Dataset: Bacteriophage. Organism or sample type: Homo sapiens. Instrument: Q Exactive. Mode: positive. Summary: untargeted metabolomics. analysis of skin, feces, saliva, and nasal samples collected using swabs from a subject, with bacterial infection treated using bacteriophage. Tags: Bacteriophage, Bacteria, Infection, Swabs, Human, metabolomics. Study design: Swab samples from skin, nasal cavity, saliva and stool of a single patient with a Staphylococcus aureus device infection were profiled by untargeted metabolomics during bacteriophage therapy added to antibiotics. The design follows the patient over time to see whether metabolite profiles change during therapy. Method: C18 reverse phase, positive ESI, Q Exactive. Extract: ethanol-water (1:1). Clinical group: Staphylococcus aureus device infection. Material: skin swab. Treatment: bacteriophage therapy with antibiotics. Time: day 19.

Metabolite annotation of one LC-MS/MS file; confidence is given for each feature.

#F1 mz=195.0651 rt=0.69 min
89.060 191
107.049 255 C7H7O+ (C3H4O3 lost)
121.065 122 C8H9O+ (C2H2O3 lost)
125.059 148 C7H9O2+ (C3H2O2 lost)
133.028 319 C8H5O2+ (C2H6O2 lost)
135.044 354 C8H7O2+ (C2H4O2 lost)
149.060 279 C9H9O2+ (CH2O2 lost)
150.031 253 C8H6O3+•
153.055 271 C8H9O3+ (C2H2O lost)
163.039 188 C9H7O3+ (CH4O lost)
165.055 999 C9H9O3+ (CH2O lost)
167.071 122 C9H11O3+ (CO lost)
177.055 182 C10H9O3+ (H2O lost)
195.064 385 C10H11O4+ precursor
Which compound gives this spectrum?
Likely formula C10H10O4 ([M+H]+, ion C10H11O4+). (p = 0.80)

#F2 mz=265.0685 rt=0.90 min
119.086 42 C9H11+
122.070 51
265.068 999 C11H14NaO6+ precursor
Annotation?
Likely formula C11H14O6 ([M+Na]+, ion C11H14NaO6+). Class: Organooxygen compounds. Another ion of the same compound would help confirm this. (p = 0.93)

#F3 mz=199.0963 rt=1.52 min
56.965 60
74.097 91
95.049 299 C6H7O+
97.065 54 C6H9O+
111.081 81
123.044 176 C7H7O2+ (C3H8O2 lost)
135.080 77
139.076 94
140.047 999 C7H8O3+•
141.054 76 C7H9O3+ (C3H6O lost)
155.070 221 C8H11O3+ (C2H4O lost)
173.050 59
181.086 129 C10H13O3+ (H2O lost)
199.096 139 C10H15O4+ precursor
Best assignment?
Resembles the [M+H]+ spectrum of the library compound (COc1cc(O)c(C(C)=O)cc1OC, m/z 197.0808); the precursor differs by +H2. So [M+H]+ of C10H14O4. The link is tentative.

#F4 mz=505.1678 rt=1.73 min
137.060 155 C8H9O2+
203.053 999 C6H12NaO6+
325.105 132 C17H18NaO5+
505.167 359 C23H30NaO11+ precursor
What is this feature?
Formula C23H30O11, ion [M+Na]+. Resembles Hovetrichoside A (OCC1OC(OC(c2ccc(O)c(OC)c2)C(CO)c2ccc(O)c(OC)c2)C(O)C(O)C1O) but not peak for peak; possibly an isomer. Class: Stilbenes.

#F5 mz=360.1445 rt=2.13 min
87.044 105 C4H7O2+
121.064 33
123.044 117 C7H7O2+
147.044 41 C9H7O2+
165.055 38
190.087 159 C11H12NO2+
191.070 375 C11H11O3+
208.097 999 C11H14NO3+
343.119 44 C19H19O6+ (NH3 lost)
360.145 210 C19H22NO6+ precursor
Annotation?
The ion is C19H22NO6+. Class: Flavonoids. (p = 0.99)

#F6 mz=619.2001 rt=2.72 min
150.127 39
157.021 40
175.120 46
185.042 41 C6H10NaO5+
203.031 77 C9H8NaO4+
230.055 66
249.145 42 C13H22NaO3+
311.147 89 C14H24NaO6+
381.974 38
456.138 116 C22H25NaO9+•
457.147 747 C22H26NaO9+
457.206 63
473.195 41
619.200 999 C28H36NaO14+ precursor
Identity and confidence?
Likely formula C28H36O14 ([M+Na]+, ion C28H36NaO14+). (p = 0.96).
Candidates for C28H36O14 [M+Na]+, with the chance of each: COc1cc(C=CCO)cc(OC)c1OC(CO)C(=O)c1cc(OC)c(OC2OC(CO)C(O)C(O)C2O)c(OC)c1 (in silico), p=17%; COc1cc(C(=O)C2COC(c3cc(OC)c(OC4OC(CO)C(O)C(O)C4O)c(OC)c3)C2CO)cc(OC)c1O, p=4%; COc1cc(C2OCC(C(=O)c3c(OC)cc(OC4OC(CO)C(O)C(O)C4O)cc3OC)C2CO)cc(OC)c1O, p=3%; not listed, p=76%

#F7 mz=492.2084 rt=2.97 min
71.049 113 C4H7O+
113.059 35
127.075 176 C7H11O2+
131.071 106 C6H11O3+
145.086 999 C7H13O3+
275.112 39
Which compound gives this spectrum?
Likely formula C21H30O12 ([M+NH4]+, ion C21H34NO12+). (p = 0.91)

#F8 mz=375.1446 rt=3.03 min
73.029 131 C3H5O2+
131.049 174 C9H7O+
137.060 999 C8H9O2+
151.076 100 C9H11O2+
161.060 188 C10H9O2+
163.076 522 C10H11O2+
167.070 528 C9H11O3+
177.091 87 C11H13O2+
193.086 109 C11H13O3+
253.086 147 C16H13O3+
283.149 83
285.113 88 C17H17O4+ (C3H6O3 lost)
329.154 190
357.134 127 C20H21O6+ (H2O lost)
Annotation?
The ion is C20H23O7+. (p = 1.00)

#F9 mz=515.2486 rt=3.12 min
85.029 111 C4H5O2+
103.039 127
107.086 176 C8H11+
121.101 62 C9H13+
127.039 200
133.101 902 C10H13+
135.081 50 C9H11O+
137.096 412 C9H13O+
145.050 129 C6H9O4+
149.133 109 C11H17+
163.060 77
173.133 81 C13H17+
191.143 999 C13H19O+
209.154 90 C13H21O2+
Annotation?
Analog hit: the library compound | CC1=C(C=CC(C)OC2OC(CO)C(O)C(O)C2OC2OCC(O)(CO)C2O)C(C)(C)CC(=O)C1 | [M+H]+ | delta +12.0000 | +C. Likely C25H38O11, observed as [M+H]+. The formula is firmer than the structure.

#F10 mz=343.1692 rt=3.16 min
69.070 18 C5H9+
81.034 36 C5H5O+
99.044 19 C5H7O2+
113.017 51 C4H5N2S+
140.046 24
181.050 288 C9H9O4+
181.086 35 C10H13O3+
189.091 35 C12H13O2+
211.090 135 C10H15N2OS+
229.101 44 C10H17N2O2S+
297.164 70 C15H25N2O2S+ (CH2O2 lost)
325.093 27
325.159 115 C16H25N2O3S+ (H2O lost)
343.169 999 C16H27N2O4S+ precursor
Annotation?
Ion formula probably C16H27N2O4S+. (p = 0.61)

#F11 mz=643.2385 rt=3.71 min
79.055 163 C6H7+
81.034 171 C5H5O+
83.050 93 C5H7O+
91.906 90
167.070 999 C9H11O3+
173.060 160 C11H9O2+
181.050 878 C9H9O4+
191.070 964 C11H11O3+
225.076 138 C11H13O5+
233.082 109
263.091 140 C14H15O5+
357.134 93 C20H21O6+
387.144 143 C21H23O7+
417.155 404 C22H25O8+
What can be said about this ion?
Likely formula C33H38O13 ([M+H]+, ion C33H39O13+). Class: Furanoid lignans. (p = 0.87)

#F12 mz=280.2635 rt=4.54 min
57.070 59 C4H9+
67.055 88 C5H7+
81.070 135 C6H9+
82.073 55
93.070 49 C7H9+
95.086 107 C7H11+
96.089 55
107.085 62 C8H11+
121.101 45 C9H13+
250.253 108 C17H32N+ (CH2O lost)
262.225 56
262.253 50 C18H32N+ (H2O lost)
278.249 84
280.263 999 C18H34NO+ precursor
What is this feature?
The ion is C18H34NO+. (p = 0.97)

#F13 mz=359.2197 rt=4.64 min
81.070 55 C6H9+
83.049 55 C5H7O+
95.085 57 C7H11+
105.070 50 C8H9+
107.086 114 C8H11+
109.102 61 C8H13+
119.085 49 C9H11+
121.101 65 C9H13+
133.101 79 C10H13+
145.101 64 C11H13+
149.060 110 C9H9O2+
341.208 61 C20H30NaO3+ (H2O lost)
341.248 68
359.220 999 C20H32NaO4+ precursor
Which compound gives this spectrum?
Likely formula C20H32O4 ([M+Na]+, ion C20H32NaO4+). Class: Prenol lipids. (p = 1.00).
Candidates for C20H32O4 [M+Na]+, with the chance of each: Prostaglandin A1, CCCCCC(O)C=CC1C=CC(=O)C1CCCCCCC(=O)O, p=7%; CC1=CCC2(C(C)C)CCC(C)(O2)C2CCC(C)(O2)C(O)CC1=O, p=3%; not listed, p=90%

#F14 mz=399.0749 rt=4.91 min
105.034 315 C7H5O+
109.101 89 C8H13+
119.085 58 C9H11+
125.096 61 C8H13O+
149.060 956 C9H9O2+
163.076 100 C10H11O2+
179.001 163 C5H7O5S+
197.012 999 C5H9O6S+
215.023 294 C5H11O7S+
267.054 325 C9H15O7S+
285.063 97
371.080 254 C16H19O8S+ (CO lost)
389.091 57
399.075 783 C17H19O9S+ precursor
What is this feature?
Precursor ion composition C17H19O9S+; no structure assigned.

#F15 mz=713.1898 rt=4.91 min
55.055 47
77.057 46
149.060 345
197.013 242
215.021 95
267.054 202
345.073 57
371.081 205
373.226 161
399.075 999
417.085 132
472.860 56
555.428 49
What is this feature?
Unknown.

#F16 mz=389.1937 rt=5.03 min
69.070 51 C5H9+
74.030 40
81.070 43 C6H9+
93.070 49 C7H9+
107.086 56 C8H11+
121.101 59 C9H13+
133.102 56 C10H13+
195.102 157 C11H15O3+
233.078 842 C11H14NaO4+
371.186 86
371.261 60
389.192 999 C20H30NaO6+ precursor
What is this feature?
Likely formula C20H30O6 ([M+Na]+, ion C20H30NaO6+). (p = 0.92)

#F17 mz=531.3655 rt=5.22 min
79.912 28
83.086 34 C6H11+
89.060 58
95.086 39 C7H11+
109.993 26
260.211 37
415.283 520 C24H40NaO4+
457.291 48
473.323 112 C27H46NaO5+ (C3H6O lost)
531.367 999 C30H52NaO6+ precursor
Which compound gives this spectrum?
Likely formula C30H52O6 ([M+Na]+, ion C30H52NaO6+). (p = 0.94).
Candidates for C30H52O6 [M+Na]+, with the chance of each: CC1=C(CCC2C(C)(O)CCC3OC(C)(C)C(O)CCC32C)C(C)(CC=CC(C)(C)OO)C(O)CC1, p=13%; not listed, p=87%

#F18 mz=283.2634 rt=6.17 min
57.070 563 C4H9+
69.070 788 C5H9+
71.086 370 C5H11+
81.070 703 C6H9+
83.086 812 C6H11+
95.086 519 C7H11+
97.101 892 C7H13+
107.086 414 C8H11+
109.101 383 C8H13+
121.101 637 C9H13+
135.117 786 C10H15+
149.133 591 C11H17+
219.211 999 C16H27+ (C2H8O2 lost)
237.222 686
What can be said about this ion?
[M+H]+ of C18H34O2. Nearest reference: FA 18:1; the fit is partial. Class: fatty acid.

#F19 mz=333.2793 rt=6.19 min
57.070 322 C4H9+
71.086 340 C5H11+
85.101 184 C6H13+
89.060 712
93.070 234 C7H9+
95.086 205 C7H11+
105.070 306 C8H9+
107.086 204 C8H11+
119.085 348 C9H11+
121.101 197 C9H13+
133.101 258 C10H13+
147.117 234 C11H15+
151.097 223
333.278 999 C22H37O2+ precursor
Which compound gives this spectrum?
The ion is C22H37O2+. (p = 0.99)

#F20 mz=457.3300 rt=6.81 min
69.070 100 C5H9+
81.070 146 C6H9+
95.086 281 C7H11+
107.086 160 C8H11+
109.102 232 C8H13+
119.086 119 C9H11+
121.101 153 C9H13+
123.117 130 C9H15+
135.117 87 C10H15+
147.117 83 C11H15+
149.132 112 C11H17+
187.149 85 C14H19+
439.358 126
457.323 999
Best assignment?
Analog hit: 2a-Acetoxy-3,22-stictandione | CC(=O)OC1CC2(C)C(CCC3(C)C2CCC2C4(C)CCC(C)(C)C(=O)C4CCC23C)C(C)(C)C1=O | [M+H]+ | delta -42.0470 | -C3H6. Formula C29H44O4, [M+H]+. Treat the relationship as a lead only.
